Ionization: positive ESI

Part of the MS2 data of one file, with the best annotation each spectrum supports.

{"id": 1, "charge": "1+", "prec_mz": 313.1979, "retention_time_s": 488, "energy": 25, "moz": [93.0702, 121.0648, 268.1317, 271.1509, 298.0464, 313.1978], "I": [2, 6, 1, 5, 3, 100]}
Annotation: Likely formula C15H30O5 ([M+Na]+, ion C15H30NaO5+). This ion alone may not settle the call. (p = 0.92).
Peak formulas, by exact mass: 313.1978 = C15H30NaO5+ (precursor); 271.1509 = C12H24NaO5+ loss of C3H6; 121.0648 = C8H9O+; 93.0702 = C7H9+

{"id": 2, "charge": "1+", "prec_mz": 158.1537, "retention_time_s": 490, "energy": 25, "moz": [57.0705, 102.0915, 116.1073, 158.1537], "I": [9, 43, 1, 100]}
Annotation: Likely formula C9H19NO ([M+H]+, ion C9H20NO+). (p = 0.98).
Peak formulas, by exact mass: 158.1537 = C9H20NO+ (precursor); 102.0915 = C5H12NO+ loss of C4H8; 57.0705 = C4H9+

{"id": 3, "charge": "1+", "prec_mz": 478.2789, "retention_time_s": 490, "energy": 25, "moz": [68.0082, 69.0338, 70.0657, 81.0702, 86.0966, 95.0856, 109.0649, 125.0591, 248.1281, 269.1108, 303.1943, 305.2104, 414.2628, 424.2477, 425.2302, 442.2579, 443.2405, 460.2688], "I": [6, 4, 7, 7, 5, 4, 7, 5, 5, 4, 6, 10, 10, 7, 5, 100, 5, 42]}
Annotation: Composition C26H40NO7+; not identified further. (p = 0.94).
Peak formulas, by exact mass: 460.2688 = C26H38NO6+ loss of H2O; 442.2579 = C26H36NO5+ loss of 2 H2O; 424.2477 = C26H34NO4+ loss of 3 H2O; 305.2104 = C19H29O3+; 248.1281 = C14H18NO3+; 125.0591 = C7H9O2+; 109.0649 = C7H9O+; 95.0856 = C7H11+; 86.0966 = C5H12N+; 81.0702 = C6H9+; 70.0657 = C4H8N+

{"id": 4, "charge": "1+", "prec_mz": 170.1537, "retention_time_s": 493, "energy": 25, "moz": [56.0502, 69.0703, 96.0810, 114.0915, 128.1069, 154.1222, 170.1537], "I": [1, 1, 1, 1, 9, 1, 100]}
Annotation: Composition C10H20NO+; not identified further. (p = 0.99).
Peak formulas, by exact mass: 170.1537 = C10H20NO+ (precursor); 154.1222 = C9H16NO+ loss of CH4; 128.1069 = C7H14NO+ loss of C3H6; 114.0915 = C6H12NO+ loss of C4H8; 96.0810 = C6H10N+ loss of C4H10O; 69.0703 = C5H9+; 56.0502 = C3H6N+

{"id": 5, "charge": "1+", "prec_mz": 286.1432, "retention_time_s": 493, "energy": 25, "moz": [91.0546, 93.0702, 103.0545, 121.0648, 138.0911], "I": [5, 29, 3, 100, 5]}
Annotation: Composition C17H20NO3+; not identified further. (p = 1.00).
Peak formulas, by exact mass: 138.0911 = C8H12NO+; 121.0648 = C8H9O+; 93.0702 = C7H9+; 91.0546 = C7H7+

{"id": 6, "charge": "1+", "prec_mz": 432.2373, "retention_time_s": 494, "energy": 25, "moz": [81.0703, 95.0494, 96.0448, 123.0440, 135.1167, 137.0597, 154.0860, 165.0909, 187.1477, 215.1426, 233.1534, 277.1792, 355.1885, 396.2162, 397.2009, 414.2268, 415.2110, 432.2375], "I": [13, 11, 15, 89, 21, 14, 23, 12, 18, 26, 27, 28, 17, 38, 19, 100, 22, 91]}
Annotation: Composition C24H34NO6+; not identified further. (p = 0.92).
Peak formulas, by exact mass: 432.2375 = C24H34NO6+ (precursor); 415.2110 = C24H31O6+ loss of NH3; 414.2268 = C24H32NO5+ loss of H2O; 397.2009 = C24H29O5+ loss of H2O + NH3; 396.2162 = C24H30NO4+ loss of 2 H2O; 277.1792 = C17H25O3+; 233.1534 = C15H21O2+; 215.1426 = C15H19O+; 187.1477 = C14H19+; 165.0909 = C10H13O2+; 154.0860 = C8H12NO2+; 137.0597 = C8H9O2+; 135.1167 = C10H15+; 123.0440 = C7H7O2+; 96.0448 = C5H6NO+; 95.0494 = C6H7O+; 81.0703 = C6H9+

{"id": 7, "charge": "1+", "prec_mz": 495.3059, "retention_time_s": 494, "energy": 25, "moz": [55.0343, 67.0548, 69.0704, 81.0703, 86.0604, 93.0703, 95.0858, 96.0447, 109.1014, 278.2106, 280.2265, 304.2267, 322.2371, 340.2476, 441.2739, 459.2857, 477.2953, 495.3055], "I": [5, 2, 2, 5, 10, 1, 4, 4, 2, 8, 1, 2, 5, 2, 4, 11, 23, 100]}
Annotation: Tentative composition C26H43N2O7+. (p = 0.80).
Peak formulas, by exact mass: 495.3055 = C26H43N2O7+ (precursor); 477.2953 = C26H41N2O6+ loss of H2O; 459.2857 = C26H39N2O5+ loss of 2 H2O; 441.2739 = C26H37N2O4+ loss of 3 H2O; 340.2476 = C19H34NO4+; 322.2371 = C19H32NO3+; 304.2267 = C19H30NO2+; 280.2265 = C17H30NO2+; 278.2106 = C17H28NO2+; 109.1014 = C8H13+; 96.0447 = C5H6NO+; 95.0858 = C7H11+; 93.0703 = C7H9+; 86.0604 = C4H8NO+; 81.0703 = C6H9+; 69.0704 = C5H9+; 67.0548 = C5H7+

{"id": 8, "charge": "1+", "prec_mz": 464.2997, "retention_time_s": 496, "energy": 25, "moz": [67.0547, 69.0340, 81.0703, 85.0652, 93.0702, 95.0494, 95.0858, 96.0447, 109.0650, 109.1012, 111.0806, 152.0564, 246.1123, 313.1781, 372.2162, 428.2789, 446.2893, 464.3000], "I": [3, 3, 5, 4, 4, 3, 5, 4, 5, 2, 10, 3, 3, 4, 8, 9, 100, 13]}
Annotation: Composition C26H42NO6+; not identified further. (p = 0.99).
Peak formulas, by exact mass: 464.3000 = C26H42NO6+ (precursor); 446.2893 = C26H40NO5+ loss of H2O; 428.2789 = C26H38NO4+ loss of 2 H2O; 111.0806 = C7H11O+; 109.0650 = C7H9O+; 95.0858 = C7H11+; 85.0652 = C5H9O+; 81.0703 = C6H9+

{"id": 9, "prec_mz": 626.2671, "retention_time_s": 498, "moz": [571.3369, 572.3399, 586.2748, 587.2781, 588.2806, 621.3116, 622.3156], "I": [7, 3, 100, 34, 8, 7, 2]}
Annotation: No confident match or formula.

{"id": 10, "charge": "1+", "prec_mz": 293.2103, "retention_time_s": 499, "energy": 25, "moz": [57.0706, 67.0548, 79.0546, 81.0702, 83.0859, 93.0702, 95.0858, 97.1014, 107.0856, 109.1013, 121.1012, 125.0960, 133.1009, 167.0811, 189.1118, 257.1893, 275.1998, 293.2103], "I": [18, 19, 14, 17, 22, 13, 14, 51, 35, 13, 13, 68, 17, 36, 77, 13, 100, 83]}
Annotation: Composition C18H29O3+; not identified further. Likely class: Fatty Acyls. (p = 1.00).
Peak formulas, by exact mass: 293.2103 = C18H29O3+ (precursor); 275.1998 = C18H27O2+ loss of H2O; 257.1893 = C18H25O+ loss of 2 H2O; 133.1009 = C10H13+; 125.0960 = C8H13O+; 121.1012 = C9H13+; 109.1013 = C8H13+; 107.0856 = C8H11+; 97.1014 = C7H13+; 95.0858 = C7H11+; 93.0702 = C7H9+; 83.0859 = C6H11+; 81.0702 = C6H9+; 79.0546 = C6H7+; 67.0548 = C5H7+; 57.0706 = C4H9+

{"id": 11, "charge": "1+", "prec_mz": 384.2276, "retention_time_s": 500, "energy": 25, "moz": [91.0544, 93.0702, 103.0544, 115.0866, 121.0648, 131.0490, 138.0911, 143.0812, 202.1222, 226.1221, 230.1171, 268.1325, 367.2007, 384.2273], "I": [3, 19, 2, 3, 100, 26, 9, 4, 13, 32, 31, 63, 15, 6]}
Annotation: Likely formula C22H29N3O3 ([M+H]+, ion C22H30N3O3+). (p = 0.84).
Peak formulas, by exact mass: 384.2273 = C22H30N3O3+ (precursor); 367.2007 = C22H27N2O3+ loss of NH3; 268.1325 = C17H18NO2+; 230.1171 = C14H16NO2+; 226.1221 = C15H16NO+; 202.1222 = C13H16NO+; 138.0911 = C8H12NO+; 131.0490 = C9H7O+; 121.0648 = C8H9O+; 93.0702 = C7H9+

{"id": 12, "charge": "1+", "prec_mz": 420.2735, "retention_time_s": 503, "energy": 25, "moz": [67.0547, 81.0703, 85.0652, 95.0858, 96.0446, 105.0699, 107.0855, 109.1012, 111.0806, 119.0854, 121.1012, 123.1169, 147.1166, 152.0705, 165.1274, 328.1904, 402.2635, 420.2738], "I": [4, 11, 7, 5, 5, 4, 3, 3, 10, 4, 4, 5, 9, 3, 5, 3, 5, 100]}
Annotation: Composition C24H38NO5+; not identified further. (p = 0.96).
Peak formulas, by exact mass: 420.2738 = C24H38NO5+ (precursor); 402.2635 = C24H36NO4+ loss of H2O; 165.1274 = C11H17O+; 152.0705 = C8H10NO2+; 147.1166 = C11H15+; 123.1169 = C9H15+; 121.1012 = C9H13+; 119.0854 = C9H11+; 111.0806 = C7H11O+; 109.1012 = C8H13+; 107.0855 = C8H11+; 105.0699 = C8H9+; 96.0446 = C5H6NO+; 95.0858 = C7H11+; 85.0652 = C5H9O+; 81.0703 = C6H9+; 67.0547 = C5H7+

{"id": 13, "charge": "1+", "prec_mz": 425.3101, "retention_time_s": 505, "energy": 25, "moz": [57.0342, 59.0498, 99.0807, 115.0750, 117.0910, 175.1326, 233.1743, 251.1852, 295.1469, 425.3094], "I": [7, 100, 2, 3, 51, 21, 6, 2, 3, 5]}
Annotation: PPG (7), C21H44O8, [M+H]+, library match (level 2). SMILES CC(O)COC(C)COC(C)COC(C)COC(C)COC(C)COC(C)CO Regioisomers cannot be ruled out by MS2. Compound class: Organic oxygen compounds > Organooxygen compounds.
Peak formulas, by exact mass: 425.3094 = C21H45O8+ (precursor); 233.1743 = C12H25O4+; 175.1326 = C9H19O3+; 117.0910 = C6H13O2+; 115.0750 = C6H11O2+; 99.0807 = C6H11O+; 59.0498 = C3H7O+; 57.0342 = C3H5O+

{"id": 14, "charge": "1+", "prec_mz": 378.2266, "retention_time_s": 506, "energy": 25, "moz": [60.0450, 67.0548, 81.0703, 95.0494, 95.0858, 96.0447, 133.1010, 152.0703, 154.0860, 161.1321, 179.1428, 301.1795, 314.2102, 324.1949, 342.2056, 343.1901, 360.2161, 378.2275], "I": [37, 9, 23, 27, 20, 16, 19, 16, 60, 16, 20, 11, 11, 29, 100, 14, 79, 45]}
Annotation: Composition C21H32NO5+; not identified further. (p = 0.96).
Peak formulas, by exact mass: 378.2275 = C21H32NO5+ (precursor); 360.2161 = C21H30NO4+ loss of H2O; 343.1901 = C21H27O4+ loss of H2O + NH3; 342.2056 = C21H28NO3+ loss of 2 H2O; 301.1795 = C19H25O3+ loss of C2H7NO2; 179.1428 = C12H19O+; 161.1321 = C12H17+; 154.0860 = C8H12NO2+; 152.0703 = C8H10NO2+; 133.1010 = C10H13+; 96.0447 = C5H6NO+; 95.0858 = C7H11+; 95.0494 = C6H7O+; 81.0703 = C6H9+; 67.0548 = C5H7+; 60.0450 = C2H6NO+

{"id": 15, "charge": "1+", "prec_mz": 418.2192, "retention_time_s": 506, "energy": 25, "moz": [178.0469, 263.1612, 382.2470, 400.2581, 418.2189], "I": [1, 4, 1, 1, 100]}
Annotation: Composition C21H33NNaO6+; not identified further. This ion alone may not settle the call. (p = 0.97).
Peak formulas, by exact mass: 418.2189 = C21H33NNaO6+ (precursor); 263.1612 = C14H24NaO3+; 178.0469 = C7H9NNaO3+

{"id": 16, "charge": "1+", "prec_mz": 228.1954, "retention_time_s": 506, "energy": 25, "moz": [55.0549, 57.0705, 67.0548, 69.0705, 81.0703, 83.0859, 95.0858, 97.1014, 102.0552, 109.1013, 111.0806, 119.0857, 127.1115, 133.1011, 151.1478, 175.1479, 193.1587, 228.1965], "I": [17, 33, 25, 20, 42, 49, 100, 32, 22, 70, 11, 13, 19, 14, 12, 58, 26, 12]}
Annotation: Composition C13H26NO2+; not identified further. Likely class: Fatty Acyls. (p = 1.00).
Peak formulas, by exact mass: 228.1965 = C13H26NO2+ (precursor); 193.1587 = C13H21O+ loss of H2O + NH3; 175.1479 = C13H19+ loss of 2 H2O + NH3; 151.1478 = C11H19+ loss of C2H7NO2; 133.1011 = C10H13+ loss of C3H13NO2; 127.1115 = C8H15O+; 119.0857 = C9H11+; 111.0806 = C7H11O+; 109.1013 = C8H13+; 102.0552 = C4H8NO2+; 97.1014 = C7H13+; 95.0858 = C7H11+; 83.0859 = C6H11+; 81.0703 = C6H9+; 69.0705 = C5H9+; 67.0548 = C5H7+; 57.0705 = C4H9+; 55.0549 = C4H7+

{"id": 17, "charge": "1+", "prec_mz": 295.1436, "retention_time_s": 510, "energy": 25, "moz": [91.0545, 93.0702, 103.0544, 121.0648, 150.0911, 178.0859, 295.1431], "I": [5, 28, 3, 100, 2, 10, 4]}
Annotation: Likely formula C18H18N2O2 ([M+H]+, ion C18H19N2O2+). (p = 0.93).
Peak formulas, by exact mass: 295.1431 = C18H19N2O2+ (precursor); 178.0859 = C10H12NO2+; 121.0648 = C8H9O+; 93.0702 = C7H9+; 91.0545 = C7H7+

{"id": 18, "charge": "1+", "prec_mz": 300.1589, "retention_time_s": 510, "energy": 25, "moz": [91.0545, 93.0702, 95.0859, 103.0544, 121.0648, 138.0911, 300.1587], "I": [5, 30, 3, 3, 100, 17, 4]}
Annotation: Composition C18H22NO3+; not identified further. (p = 0.99).
Peak formulas, by exact mass: 300.1587 = C18H22NO3+ (precursor); 138.0911 = C8H12NO+; 121.0648 = C8H9O+; 93.0702 = C7H9+; 91.0545 = C7H7+

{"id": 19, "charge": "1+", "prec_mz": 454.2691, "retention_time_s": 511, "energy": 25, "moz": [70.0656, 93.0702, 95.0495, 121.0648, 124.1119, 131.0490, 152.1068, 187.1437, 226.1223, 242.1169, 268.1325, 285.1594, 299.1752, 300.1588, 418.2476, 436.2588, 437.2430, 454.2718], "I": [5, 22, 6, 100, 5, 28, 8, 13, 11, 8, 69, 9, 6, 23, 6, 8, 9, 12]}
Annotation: Composition C26H36N3O4+; not identified further. (p = 0.98).
Peak formulas, by exact mass: 454.2718 = C26H36N3O4+ (precursor); 437.2430 = C26H33N2O4+ loss of NH3; 436.2588 = C26H34N3O3+ loss of H2O; 300.1588 = C18H22NO3+; 299.1752 = C18H23N2O2+; 285.1594 = C17H21N2O2+; 268.1325 = C17H18NO2+; 242.1169 = C15H16NO2+; 226.1223 = C15H16NO+; 187.1437 = C9H19N2O2+; 152.1068 = C9H14NO+; 131.0490 = C9H7O+; 124.1119 = C8H14N+; 121.0648 = C8H9O+; 95.0495 = C6H7O+; 93.0702 = C7H9+; 70.0656 = C4H8N+

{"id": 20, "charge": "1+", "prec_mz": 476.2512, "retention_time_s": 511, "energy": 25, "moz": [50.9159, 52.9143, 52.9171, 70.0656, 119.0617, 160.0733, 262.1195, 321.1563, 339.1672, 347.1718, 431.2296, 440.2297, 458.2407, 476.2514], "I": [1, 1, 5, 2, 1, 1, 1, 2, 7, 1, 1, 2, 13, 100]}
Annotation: Composition C26H35N3NaO4+; not identified further. This ion alone may not settle the call. (p = 0.96).
Peak formulas, by exact mass: 476.2514 = C26H35N3NaO4+ (precursor); 458.2407 = C26H33N3NaO3+ loss of H2O; 431.2296 = C25H32N2NaO3+ loss of CH3NO; 339.1672 = C18H24N2NaO3+; 160.0733 = C8H11NNaO+; 70.0656 = C4H8N+

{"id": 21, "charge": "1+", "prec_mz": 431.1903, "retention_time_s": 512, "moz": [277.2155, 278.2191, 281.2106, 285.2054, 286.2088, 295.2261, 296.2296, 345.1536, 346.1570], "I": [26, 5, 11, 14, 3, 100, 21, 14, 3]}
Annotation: Composition C20H31O10+; not identified further. This ion alone may not settle the call. (p = 0.97).
Peak formulas, by exact mass: 345.1536 = C16H25O8+ loss of C4H6O2; 285.2054 = C16H29O4+; 281.2106 = C17H29O3+

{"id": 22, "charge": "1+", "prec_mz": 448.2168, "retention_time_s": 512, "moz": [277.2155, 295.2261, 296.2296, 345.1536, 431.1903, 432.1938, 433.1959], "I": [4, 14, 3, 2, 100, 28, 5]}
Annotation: Tentative composition C20H34NO10+. (p = 0.56).
Peak formulas, by exact mass: 431.1903 = C20H31O10+ loss of NH3; 295.2261 = C18H31O3+

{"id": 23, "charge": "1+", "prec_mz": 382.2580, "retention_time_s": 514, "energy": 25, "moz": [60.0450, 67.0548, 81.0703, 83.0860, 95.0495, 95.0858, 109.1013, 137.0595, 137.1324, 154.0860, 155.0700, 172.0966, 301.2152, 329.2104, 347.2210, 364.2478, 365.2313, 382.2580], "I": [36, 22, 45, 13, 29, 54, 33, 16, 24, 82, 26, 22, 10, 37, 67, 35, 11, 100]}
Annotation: Tentative composition C21H36NO5+. (p = 0.85).
Peak formulas, by exact mass: 382.2580 = C21H36NO5+ (precursor); 364.2478 = C21H34NO4+ loss of H2O; 347.2210 = C21H31O4+ loss of H2O + NH3; 329.2104 = C21H29O3+ loss of 2 H2O + NH3; 172.0966 = C8H14NO3+; 155.0700 = C8H11O3+; 154.0860 = C8H12NO2+; 137.1324 = C10H17+; 137.0595 = C8H9O2+; 109.1013 = C8H13+; 95.0858 = C7H11+; 95.0495 = C6H7O+; 83.0860 = C6H11+; 81.0703 = C6H9+; 67.0548 = C5H7+; 60.0450 = C2H6NO+

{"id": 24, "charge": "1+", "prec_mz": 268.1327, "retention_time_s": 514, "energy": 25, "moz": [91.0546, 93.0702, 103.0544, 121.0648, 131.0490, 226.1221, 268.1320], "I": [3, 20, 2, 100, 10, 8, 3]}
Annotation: Composition C17H18NO2+; not identified further. (p = 1.00).
Peak formulas, by exact mass: 268.1320 = C17H18NO2+ (precursor); 226.1221 = C15H16NO+ loss of C2H2O; 131.0490 = C9H7O+; 121.0648 = C8H9O+; 93.0702 = C7H9+

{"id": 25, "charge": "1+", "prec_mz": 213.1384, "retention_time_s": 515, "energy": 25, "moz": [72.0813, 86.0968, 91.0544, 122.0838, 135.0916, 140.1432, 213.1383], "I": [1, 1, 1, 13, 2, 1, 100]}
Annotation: Likely formula C14H16N2 ([M+H]+, ion C14H17N2+). (p = 0.95).
Structure candidates for C14H16N2 [M+H]+, most likely first: 3,5-dimethyl-2-(2-phenylethyl)pyrazine, Cc1cnc(CCc2ccccc2)c(C)n1: 9%; 2,5-dimethyl-3-(2-phenylethyl)pyrazine, Cc1cnc(C)c(CCc2ccccc2)n1 (in silico): 3%; something else: 88%
Peak formulas, by exact mass: 213.1383 = C14H17N2+ (precursor); 135.0916 = C8H11N2+ loss of C6H6; 122.0838 = C7H10N2+•; 91.0544 = C7H7+; 86.0968 = C5H12N+; 72.0813 = C4H10N+

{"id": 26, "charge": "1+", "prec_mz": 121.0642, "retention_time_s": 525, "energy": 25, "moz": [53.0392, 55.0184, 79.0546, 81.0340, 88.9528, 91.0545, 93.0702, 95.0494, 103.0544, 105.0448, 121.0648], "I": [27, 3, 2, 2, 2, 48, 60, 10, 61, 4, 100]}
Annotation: Composition C8H9O+; not identified further. (p = 1.00).
Peak formulas, by exact mass: 121.0648 = C8H9O+ (precursor); 103.0544 = C8H7+ loss of H2O; 95.0494 = C6H7O+ loss of C2H2; 93.0702 = C7H9+ loss of CO; 91.0545 = C7H7+ loss of CH2O; 55.0184 = C3H3O+ loss of C5H6; 53.0392 = C4H5+ loss of C4H4O

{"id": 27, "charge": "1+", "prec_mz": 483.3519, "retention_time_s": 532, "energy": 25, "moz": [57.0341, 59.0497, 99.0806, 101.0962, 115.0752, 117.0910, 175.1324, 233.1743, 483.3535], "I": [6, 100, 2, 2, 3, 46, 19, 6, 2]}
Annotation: PPG (8), C24H50O9, [M+H]+, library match (level 2). SMILES CC(O)COC(C)COC(C)COC(C)COC(C)COC(C)COC(C)COC(C)CO No standard was run, so an isomer is possible. Class: Organic oxygen compounds > Organooxygen compounds.
Peak formulas, by exact mass: 483.3535 = C24H51O9+ (precursor); 233.1743 = C12H25O4+; 175.1324 = C9H19O3+; 117.0910 = C6H13O2+; 115.0752 = C6H11O2+; 101.0962 = C6H13O+; 99.0806 = C6H11O+; 59.0497 = C3H7O+; 57.0341 = C3H5O+

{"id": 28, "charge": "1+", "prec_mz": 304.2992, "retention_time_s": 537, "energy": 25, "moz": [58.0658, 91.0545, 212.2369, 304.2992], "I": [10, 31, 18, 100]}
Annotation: [M]+ of C21H38N: Benzododecinium, CCCCCCCCCCCC[N+](C)(C)Cc1ccccc1, or an isomer much like it. Likely class: Benzene and substituted derivatives. (p = 0.97).
Structure candidates for C21H38N [M]+, most likely first: Benzododecinium, CCCCCCCCCCCC[N+](C)(C)Cc1ccccc1: 97%; something else: 3%
Peak formulas, by exact mass: 304.2992 = C21H38N+ (precursor); 212.2369 = C14H30N+ loss of C7H8; 91.0545 = C7H7+; 58.0658 = C3H8N+

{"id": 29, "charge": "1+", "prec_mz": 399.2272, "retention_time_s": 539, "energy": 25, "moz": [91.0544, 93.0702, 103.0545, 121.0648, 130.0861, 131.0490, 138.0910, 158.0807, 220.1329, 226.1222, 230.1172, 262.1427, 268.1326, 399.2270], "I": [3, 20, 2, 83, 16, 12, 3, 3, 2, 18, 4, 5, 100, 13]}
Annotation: Composition C23H31N2O4+; not identified further. (p = 0.98).
Peak formulas, by exact mass: 399.2270 = C23H31N2O4+ (precursor); 268.1326 = C17H18NO2+; 226.1222 = C15H16NO+; 131.0490 = C9H7O+; 130.0861 = C6H12NO2+; 121.0648 = C8H9O+; 93.0702 = C7H9+
